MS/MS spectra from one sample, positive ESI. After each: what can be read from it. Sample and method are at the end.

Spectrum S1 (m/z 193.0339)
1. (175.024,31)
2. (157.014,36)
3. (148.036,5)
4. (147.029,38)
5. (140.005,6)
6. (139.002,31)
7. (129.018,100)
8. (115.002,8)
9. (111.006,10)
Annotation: Level 3: C6H8O7 | [M+H]+ | Citric acid or isomer | O=C(O)CC(O)(CC(=O)O)C(=O)O. (Organic acids and derivatives > Carboxylic acids and derivatives). tR 0.4 min.
Annotated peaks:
- 111.006 C5H3O3+ (CH6O4 lost)
- 129.018 C5H5O4+ (CH2O2 + H2O lost)
- 147.029 C5H7O5+ (CH2O2 lost)
- 157.014 C6H5O5+ (2 H2O lost)
- 175.024 C6H7O6+ (H2O lost)

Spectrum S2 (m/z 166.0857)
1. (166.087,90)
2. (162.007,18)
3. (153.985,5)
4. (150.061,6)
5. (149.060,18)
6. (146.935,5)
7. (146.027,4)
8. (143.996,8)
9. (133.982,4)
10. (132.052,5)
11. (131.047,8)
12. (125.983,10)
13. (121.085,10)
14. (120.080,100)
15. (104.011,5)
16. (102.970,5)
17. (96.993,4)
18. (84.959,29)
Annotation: Likely formula C9H11NO2 ([M+H]+, ion C9H12NO2+). Estimated probability 0.97. tR 0.8 min.
Structure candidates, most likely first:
- Cinnamic acid, O=C(O)C=Cc1ccccc1 as [M+NH4]+ 11%
- Phenylalanine, NC(Cc1ccccc1)C(=O)O as [M+H]+ 5%
- other 84%
Annotated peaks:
- 120.080 C8H10N+ (CH2O2 lost)
- 149.060 C9H9O2+ (NH3 lost)
- 166.087 C9H12NO2+ (precursor)

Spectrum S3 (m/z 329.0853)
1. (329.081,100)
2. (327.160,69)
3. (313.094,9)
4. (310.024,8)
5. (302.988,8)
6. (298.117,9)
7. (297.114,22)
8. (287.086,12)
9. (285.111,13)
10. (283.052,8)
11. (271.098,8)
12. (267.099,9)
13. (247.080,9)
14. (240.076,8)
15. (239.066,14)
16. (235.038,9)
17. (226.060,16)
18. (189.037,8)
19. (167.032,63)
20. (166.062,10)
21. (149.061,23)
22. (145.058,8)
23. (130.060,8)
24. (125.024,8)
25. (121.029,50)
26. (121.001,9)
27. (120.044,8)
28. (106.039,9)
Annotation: Not annotated. tR 1.3 min.

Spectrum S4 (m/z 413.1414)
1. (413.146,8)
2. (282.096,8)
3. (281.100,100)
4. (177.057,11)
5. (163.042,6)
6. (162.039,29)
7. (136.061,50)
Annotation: Tentative: N6-Threonylcarbamoyladenosine (C15H20N6O8, [M+H]+), CC(O)C(NC(=O)Nc1ncnc2c1ncn2C1OC(CO)C(O)C1O)C(=O)O, or a close isomer. tR 1.6 min.
Annotated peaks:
- 281.100 C10H13N6O4+ (C5H8O4 lost)
- 413.146 C15H21N6O8+ (precursor)

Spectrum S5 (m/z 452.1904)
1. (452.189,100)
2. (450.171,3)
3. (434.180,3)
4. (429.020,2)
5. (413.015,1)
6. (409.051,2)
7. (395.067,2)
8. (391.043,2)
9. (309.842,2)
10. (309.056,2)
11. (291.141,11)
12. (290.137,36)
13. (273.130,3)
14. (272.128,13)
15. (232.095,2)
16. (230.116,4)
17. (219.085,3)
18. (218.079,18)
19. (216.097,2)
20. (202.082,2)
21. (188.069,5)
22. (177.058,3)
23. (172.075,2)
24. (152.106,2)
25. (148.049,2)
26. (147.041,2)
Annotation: Likely formula C22H29NO9 ([M+H]+, ion C22H30NO9+). Likely class: Quinolines and derivatives. Estimated probability 0.92. tR 1.6 min.
Annotated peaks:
- 152.106 C9H14NO+
- 172.075 C11H10NO+
- 230.116 C14H16NO2+
- 232.095 C13H14NO3+
- 272.128 C16H18NO3+ (C6H12O6 lost)
- 290.137 C16H20NO4+ (C6H10O5 lost)
- 434.180 C22H28NO8+ (H2O lost)
- 452.189 C22H30NO9+ (precursor)

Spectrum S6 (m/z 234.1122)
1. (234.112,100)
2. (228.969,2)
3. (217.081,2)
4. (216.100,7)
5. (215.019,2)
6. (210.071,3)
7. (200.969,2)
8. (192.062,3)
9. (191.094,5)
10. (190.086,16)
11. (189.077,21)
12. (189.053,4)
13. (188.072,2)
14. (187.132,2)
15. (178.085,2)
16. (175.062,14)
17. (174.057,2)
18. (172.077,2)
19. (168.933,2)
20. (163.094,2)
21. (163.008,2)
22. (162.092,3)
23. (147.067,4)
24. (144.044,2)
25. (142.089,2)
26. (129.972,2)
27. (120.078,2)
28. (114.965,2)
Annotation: Likely formula C13H15NO3 ([M+H]+, ion C13H16NO3+). Likely class: Quinolines and derivatives. Estimated probability 0.91. tR 1.7 min.
Structure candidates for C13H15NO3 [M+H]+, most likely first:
- 6-hydroxy-2-[(2S)-2-hydroxypropyl]-1-methylquinolin-4-one, CC(O)Cc1cc(=O)c2cc(O)ccc2n1C 28%
- other 72%
Annotated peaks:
- 144.044 C9H6NO+ (C4H10O2 lost)
- 162.092 C10H12NO+ (C3H4O2 lost)
- 178.085 C10H12NO2+ (C3H4O lost)
- 188.072 C11H10NO2+ (C2H6O lost)
- 190.086 C11H12NO2+ (C2H4O lost)
- 216.100 C13H14NO2+ (H2O lost)
- 234.112 C13H16NO3+ (precursor)

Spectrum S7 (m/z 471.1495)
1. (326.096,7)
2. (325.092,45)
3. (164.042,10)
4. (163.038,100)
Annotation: Likely formula C21H26O12 ([M+H]+, ion C21H27O12+). Estimated probability 0.98. tR 1.7 min.
Structure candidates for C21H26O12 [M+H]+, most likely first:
- CC1OC(OCC2OC(Oc3ccc4ccc(=O)oc4c3)C(O)C(O)C2O)C(O)C(O)C1O 43%
- CC1OC(OC2C(Oc3ccc4ccc(=O)oc4c3)OC(CO)C(O)C2O)C(O)C(O)C1O 6%
- other 51%
Annotated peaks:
- 163.038 C9H7O3+
- 325.092 C15H17O8+ (C6H10O4 lost)

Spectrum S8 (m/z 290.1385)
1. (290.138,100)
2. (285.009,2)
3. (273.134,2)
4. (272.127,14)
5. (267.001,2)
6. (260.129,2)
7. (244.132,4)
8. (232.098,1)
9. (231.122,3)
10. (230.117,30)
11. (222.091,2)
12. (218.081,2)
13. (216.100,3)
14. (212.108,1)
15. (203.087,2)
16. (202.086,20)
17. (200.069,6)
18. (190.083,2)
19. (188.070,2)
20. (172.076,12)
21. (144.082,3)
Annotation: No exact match. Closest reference: Dubinidine, COc1c2c(nc3ccccc13)OC(C(C)(O)CO)C2 ([M+H]+ 276.1230), shifted by +14.0157 (+CH2). (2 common, 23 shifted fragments) Ion C16H20NO4+, neutral C16H19NO4. The formula is firmer than the structure. tR 1.7 min.
Annotated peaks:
- 172.076 C11H10NO+ (C5H10O3 lost)
- 188.070 C11H10NO2+ (C5H10O2 lost)
- 200.069 C12H10NO2+ (C4H10O2 lost)
- 202.086 C12H12NO2+ (C4H8O2 lost)
- 212.108 C14H14NO+ (C2H6O3 lost)
- 218.081 C12H12NO3+ (C4H8O lost)
- 222.091 C15H12NO+ (CH8O3 lost)
- 230.117 C14H16NO2+ (C2H4O2 lost)
- 232.098 C13H14NO3+ (C3H6O lost)
- 244.132 C15H18NO2+ (CH2O2 lost)
- 272.127 C16H18NO3+ (H2O lost)
- 290.138 C16H20NO4+ (precursor)

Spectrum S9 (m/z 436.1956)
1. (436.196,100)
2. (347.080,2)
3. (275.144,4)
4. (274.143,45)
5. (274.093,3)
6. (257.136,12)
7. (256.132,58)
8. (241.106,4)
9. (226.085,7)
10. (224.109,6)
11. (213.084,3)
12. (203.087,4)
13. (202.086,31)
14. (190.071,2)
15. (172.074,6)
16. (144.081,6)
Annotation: Likely formula C22H29NO8 ([M+H]+, ion C22H30NO8+). Estimated probability 0.93. tR 1.8 min.
Annotated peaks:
- 144.081 C10H10N+
- 172.074 C11H10NO+
- 190.071 C7H12NO5+
- 202.086 C12H12NO2+
- 224.109 C15H14NO+
- 226.085 C14H12NO2+
- 241.106 C12H17O5+ (C10H13NO3 lost)
- 256.132 C16H18NO2+ (C6H12O6 lost)
- 274.093 C11H16NO7+ (C11H14O lost)
- 274.143 C16H20NO3+ (C6H10O5 lost)
- 436.196 C22H30NO8+ (precursor)

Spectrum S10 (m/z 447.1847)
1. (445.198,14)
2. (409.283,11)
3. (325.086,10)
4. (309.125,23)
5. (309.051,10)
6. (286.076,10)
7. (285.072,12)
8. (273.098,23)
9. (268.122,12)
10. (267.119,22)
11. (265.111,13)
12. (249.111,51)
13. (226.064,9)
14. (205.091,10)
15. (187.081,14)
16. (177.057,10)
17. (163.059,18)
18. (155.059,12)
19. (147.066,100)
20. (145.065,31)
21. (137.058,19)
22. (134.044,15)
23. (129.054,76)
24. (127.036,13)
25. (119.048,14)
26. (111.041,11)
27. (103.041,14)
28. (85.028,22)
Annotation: Likely formula C20H30O11 ([M+H]+, ion C20H31O11+). Estimated probability 0.93. tR 1.9 min.
Annotated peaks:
- 85.028 C4H5O2+
- 119.048 C8H7O+
- 129.054 C6H9O3+
- 145.065 C10H9O+
- 147.066 C6H11O4+
- 163.059 C6H11O5+
- 249.111 C14H17O4+ (C6H14O7 lost)
- 273.098 C12H17O7+ (C8H14O4 lost)

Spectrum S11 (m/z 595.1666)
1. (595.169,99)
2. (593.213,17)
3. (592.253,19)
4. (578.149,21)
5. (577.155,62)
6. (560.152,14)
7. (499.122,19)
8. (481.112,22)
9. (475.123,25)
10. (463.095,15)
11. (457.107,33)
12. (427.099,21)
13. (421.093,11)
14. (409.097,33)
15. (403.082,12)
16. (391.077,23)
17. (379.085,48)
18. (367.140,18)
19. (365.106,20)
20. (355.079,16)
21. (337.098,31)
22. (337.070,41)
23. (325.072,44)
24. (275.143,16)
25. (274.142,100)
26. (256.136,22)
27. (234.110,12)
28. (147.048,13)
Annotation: Composition C27H31O15+; not identified further. Estimated probability 1.00. tR 2.0 min.
Annotated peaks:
- 325.072 C18H13O6+
- 337.070 C19H13O6+
- 337.098 C9H21O13+
- 355.079 C19H15O7+
- 365.106 C14H21O11+
- 367.140 C18H23O8+
- 379.085 C14H19O12+
- 409.097 C15H21O13+ (C12H10O2 lost)
- 427.099 C22H19O9+ (C5H12O6 lost)
- 475.123 C23H23O11+ (C4H8O4 lost)
- 481.112 C25H21O10+ (C2H10O5 lost)
- 499.122 C25H23O11+ (C2H8O4 lost)
- 577.155 C27H29O14+ (H2O lost)
- 595.169 C27H31O15+ (precursor)

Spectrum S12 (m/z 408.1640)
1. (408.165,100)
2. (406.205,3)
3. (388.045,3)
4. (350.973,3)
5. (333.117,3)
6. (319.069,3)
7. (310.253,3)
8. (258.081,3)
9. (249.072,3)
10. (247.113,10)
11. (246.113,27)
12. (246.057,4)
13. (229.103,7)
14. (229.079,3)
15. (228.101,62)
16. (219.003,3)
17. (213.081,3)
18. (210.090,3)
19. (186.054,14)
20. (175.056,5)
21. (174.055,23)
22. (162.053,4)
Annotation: Likely formula C20H25NO8 ([M+H]+, ion C20H26NO8+). Estimated probability 0.93. tR 2.1 min.
Annotated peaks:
- 174.055 C10H8NO2+
- 186.054 C11H8NO2+
- 210.090 C14H12NO+ (C6H14O7 lost)
- 228.101 C14H14NO2+ (C6H12O6 lost)
- 246.113 C14H16NO3+ (C6H10O5 lost)
- 408.165 C20H26NO8+ (precursor)

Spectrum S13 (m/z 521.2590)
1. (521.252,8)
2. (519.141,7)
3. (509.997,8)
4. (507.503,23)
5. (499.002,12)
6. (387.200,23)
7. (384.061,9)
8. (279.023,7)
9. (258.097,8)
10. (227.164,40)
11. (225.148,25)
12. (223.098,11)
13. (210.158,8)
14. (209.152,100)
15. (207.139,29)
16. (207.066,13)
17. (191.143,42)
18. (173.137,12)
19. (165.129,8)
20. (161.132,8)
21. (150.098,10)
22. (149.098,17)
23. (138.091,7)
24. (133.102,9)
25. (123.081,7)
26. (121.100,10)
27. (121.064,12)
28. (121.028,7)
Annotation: Composition C24H41O12+; not identified further. Estimated probability 0.96. tR 2.2 min.
Structure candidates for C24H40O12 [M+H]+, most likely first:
- CC1=CC(=O)CC(C)(C)C1(O)CCC(C)OC1OC(COC2OC(CO)C(O)C2O)C(O)C(O)C1O 38%
- 7,8-Dihydrovomifoliol 9-[apiosyl-(1->6)-glucoside], CC1=CC(=O)CC(C)(C)C1(O)CCC(C)OC1OC(COC2OCC(O)(CO)C2O)C(O)C(O)C1O 10%
- CC(C=CC1(O)C(C)CC(=O)CC1(C)C)OC1OC(COC2OCC(O)C(O)C2O)C(O)C(O)C1O 6%
- other 46%
Annotated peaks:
- 121.028 C7H5O2+
- 121.064 C8H9O+
- 121.100 C9H13+
- 123.081 C8H11O+
- 133.102 C10H13+
- 161.132 C12H17+
- 191.143 C13H19O+
- 207.066 C11H11O4+
- 207.139 C13H19O2+
- 209.152 C13H21O2+
- 223.098 C12H15O4+
- 225.148 C13H21O3+
- 227.164 C13H23O3+
- 387.200 C19H31O8+ (C5H10O4 lost)

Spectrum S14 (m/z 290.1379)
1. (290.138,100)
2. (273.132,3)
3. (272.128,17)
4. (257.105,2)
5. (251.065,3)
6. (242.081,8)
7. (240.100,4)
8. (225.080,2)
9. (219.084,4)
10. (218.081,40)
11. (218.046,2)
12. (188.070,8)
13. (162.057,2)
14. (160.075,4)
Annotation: Likely formula C16H19NO4 ([M+H]+, ion C16H20NO4+). Likely class: Quinolines and derivatives. Estimated probability 0.88. tR 2.2 min.
Structure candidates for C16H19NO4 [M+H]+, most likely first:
- Balfourodine, COc1cccc2c(=O)c3c(n(C)c12)OC(C(C)(C)O)C3 12%
- COc1cccc2c3c(c(=O)n(C)c12)CC(C(C)(C)O)O3 12%
- COc1c2c(nc3c(OC)cccc13)OC(C)(C)C(O)C2 7%
- COc1c2c(nc3c(OC)cccc13)OC(C(C)(C)O)C2 4%
- other 65%
Annotated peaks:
- 160.075 C10H10NO+ (C6H10O3 lost)
- 188.070 C11H10NO2+ (C5H10O2 lost)
- 218.046 C11H8NO4+ (C5H12 lost)
- 218.081 C12H12NO3+ (C4H8O lost)
- 240.100 C15H14NO2+ (CH6O2 lost)
- 242.081 C14H12NO3+ (C2H8O lost)
- 272.128 C16H18NO3+ (H2O lost)
- 290.138 C16H20NO4+ (precursor)

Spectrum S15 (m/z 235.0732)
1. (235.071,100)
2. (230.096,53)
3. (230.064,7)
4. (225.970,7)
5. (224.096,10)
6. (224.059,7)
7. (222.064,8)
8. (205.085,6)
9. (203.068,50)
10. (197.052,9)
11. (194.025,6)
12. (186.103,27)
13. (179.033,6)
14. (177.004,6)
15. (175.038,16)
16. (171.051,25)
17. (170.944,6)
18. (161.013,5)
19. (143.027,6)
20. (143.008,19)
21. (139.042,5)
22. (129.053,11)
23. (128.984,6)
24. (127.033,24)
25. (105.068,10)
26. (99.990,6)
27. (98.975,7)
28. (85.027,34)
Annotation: No confident match or formula. tR 2.3 min.

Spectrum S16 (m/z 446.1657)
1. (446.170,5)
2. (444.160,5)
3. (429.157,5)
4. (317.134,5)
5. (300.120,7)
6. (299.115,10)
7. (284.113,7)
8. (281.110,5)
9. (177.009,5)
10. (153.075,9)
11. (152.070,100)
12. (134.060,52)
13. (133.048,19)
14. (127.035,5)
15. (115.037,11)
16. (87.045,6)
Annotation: Likely formula C19H27NO11 ([M+H]+, ion C19H28NO11+). Estimated probability 0.91. tR 2.4 min.
Structure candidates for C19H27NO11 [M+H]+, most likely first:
- Lucuminamide, NC(=O)C(OC1OC(COC2OCC(O)C(O)C2O)C(O)C(O)C1O)c1ccccc1 7%
- CNc1ccccc1C(=O)OC1OC(COC2OCC(O)C(O)C2O)C(O)C(O)C1O (in silico) 5%
- CNc1ccccc1C(=O)OC1OC(COC2OCC(O)(CO)C2O)C(O)C(O)C1O (in silico) 3%
- other 85%
Annotated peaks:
- 87.045 C4H7O2+
- 133.048 C5H9O4+
- 134.060 C8H8NO+
- 152.070 C8H10NO2+
- 284.113 C13H18NO6+ (C6H10O5 lost)
- 446.170 C19H28NO11+ (precursor)

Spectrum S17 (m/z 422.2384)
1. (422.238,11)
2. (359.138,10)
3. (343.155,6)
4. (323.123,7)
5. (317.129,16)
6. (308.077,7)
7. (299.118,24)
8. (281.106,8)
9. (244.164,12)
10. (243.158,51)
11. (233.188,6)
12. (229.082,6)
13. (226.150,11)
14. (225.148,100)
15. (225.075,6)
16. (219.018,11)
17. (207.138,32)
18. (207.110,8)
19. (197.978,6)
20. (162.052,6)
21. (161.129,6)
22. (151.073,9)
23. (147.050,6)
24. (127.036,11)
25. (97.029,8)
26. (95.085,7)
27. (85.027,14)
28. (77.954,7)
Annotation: Likely formula C19H32O9 ([M+NH4]+, ion C19H36NO9+). Estimated probability 0.90. tR 2.4 min.
Annotated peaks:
- 85.027 C4H5O2+
- 95.085 C7H11+
- 97.029 C5H5O2+
- 207.138 C13H19O2+
- 225.075 C11H13O5+ (C8H23NO4 lost)
- 225.148 C13H21O3+ (C6H15NO6 lost)
- 233.188 C16H25O+ (C3H11NO8 lost)
- 243.158 C13H23O4+ (C6H13NO5 lost)
- 422.238 C19H36NO9+ (precursor)

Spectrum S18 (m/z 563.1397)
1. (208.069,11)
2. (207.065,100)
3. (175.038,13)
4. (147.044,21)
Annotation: Composition C26H27O14+; not identified further. Estimated probability 0.98. tR 2.4 min.
Annotated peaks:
- 147.044 C9H7O2+
- 175.038 C10H7O3+
- 207.065 C11H11O4+

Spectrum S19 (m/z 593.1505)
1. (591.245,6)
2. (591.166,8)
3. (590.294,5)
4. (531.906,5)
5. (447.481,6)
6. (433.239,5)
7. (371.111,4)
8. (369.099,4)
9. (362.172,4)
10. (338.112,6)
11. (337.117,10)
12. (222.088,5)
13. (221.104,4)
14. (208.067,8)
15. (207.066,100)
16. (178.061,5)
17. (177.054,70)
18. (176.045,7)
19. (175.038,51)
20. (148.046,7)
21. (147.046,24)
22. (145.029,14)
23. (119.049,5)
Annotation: Likely formula C27H28O15 ([M+H]+, ion C27H29O15+). Likely class: Organooxygen compounds. Estimated probability 0.92. tR 2.5 min.
Annotated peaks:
- 119.049 C8H7O+
- 145.029 C9H5O2+
- 175.038 C10H7O3+
- 177.054 C10H9O3+
- 207.066 C11H11O4+
- 369.099 C20H17O7+
- 371.111 C20H19O7+

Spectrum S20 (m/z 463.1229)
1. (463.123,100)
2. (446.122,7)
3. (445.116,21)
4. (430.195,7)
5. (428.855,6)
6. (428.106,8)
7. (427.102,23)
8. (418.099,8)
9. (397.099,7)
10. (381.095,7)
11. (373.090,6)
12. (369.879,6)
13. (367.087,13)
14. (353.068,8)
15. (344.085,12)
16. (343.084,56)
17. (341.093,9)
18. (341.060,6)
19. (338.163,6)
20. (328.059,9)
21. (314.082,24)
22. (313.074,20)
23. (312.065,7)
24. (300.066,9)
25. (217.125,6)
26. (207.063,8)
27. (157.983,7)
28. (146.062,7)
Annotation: Composition C22H23O11+; not identified further. Estimated probability 0.97. tR 2.6 min.
Annotated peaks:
- 313.074 C10H17O11+ (C12H6 lost)
- 343.084 C18H15O7+ (C4H8O4 lost)
- 353.068 C19H13O7+ (C3H10O4 lost)
- 373.090 C19H17O8+ (C3H6O3 lost)
- 381.095 C21H17O7+ (CH6O4 lost)
- 427.102 C22H19O9+ (2 H2O lost)
- 445.116 C22H21O10+ (H2O lost)
- 463.123 C22H23O11+ (precursor)

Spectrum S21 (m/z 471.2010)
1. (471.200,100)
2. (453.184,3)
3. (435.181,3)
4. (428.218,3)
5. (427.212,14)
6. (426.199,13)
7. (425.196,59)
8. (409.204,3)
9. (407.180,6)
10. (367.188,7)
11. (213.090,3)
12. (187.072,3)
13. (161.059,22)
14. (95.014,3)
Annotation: Level 3: C26H30O8 | [M+H]+ | Limonin or isomer | CC1(C)OC2CC(=O)OCC23C1CC(=O)C1(C)C3CCC2(C)C(c3ccoc3)OC(=O)C3OC321. Class: Lipids and lipid-like molecules > Prenol lipids. tR 2.7 min.
Annotated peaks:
- 95.014 C5H3O2+
- 161.059 C10H9O2+
- 213.090 C14H13O2+
- 367.188 C23H27O4+ (C3H4O4 lost)
- 409.204 C25H29O5+ (CH2O3 lost)
- 425.196 C25H29O6+ (CH2O2 lost)
- 427.212 C25H31O6+ (CO2 lost)
- 435.181 C26H27O6+ (2 H2O lost)
- 471.200 C26H31O8+ (precursor)

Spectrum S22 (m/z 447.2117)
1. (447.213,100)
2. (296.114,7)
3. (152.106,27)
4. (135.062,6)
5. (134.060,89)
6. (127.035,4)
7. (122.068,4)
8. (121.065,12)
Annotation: Likely formula C23H30N2O7 ([M+H]+, ion C23H31N2O7+). Likely class: Benzene and substituted derivatives. Estimated probability 0.94. tR 2.7 min.
Structure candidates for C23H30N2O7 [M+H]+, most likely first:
- CNCCc1ccc(OC2OC(COC(=O)c3ccccc3NC)C(O)C(O)C2O)cc1 (in silico) 18%
- other 82%
Annotated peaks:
- 121.065 C8H9O+
- 134.060 C8H8NO+
- 152.106 C9H14NO+
- 296.114 C14H18NO6+ (C9H13NO lost)
- 447.213 C23H31N2O7+ (precursor)

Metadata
Organism: Citrus sinensis
MS platform: maXis 4G
Study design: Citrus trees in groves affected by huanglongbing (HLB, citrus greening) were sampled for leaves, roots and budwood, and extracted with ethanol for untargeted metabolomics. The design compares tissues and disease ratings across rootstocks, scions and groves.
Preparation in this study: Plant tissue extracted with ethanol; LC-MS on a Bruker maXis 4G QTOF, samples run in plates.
Health: Survivor
Genotype: rootstock: Sour Orange
Hlb disease rating: 1.5
Strain: Parson Brown
Material: Roots
Data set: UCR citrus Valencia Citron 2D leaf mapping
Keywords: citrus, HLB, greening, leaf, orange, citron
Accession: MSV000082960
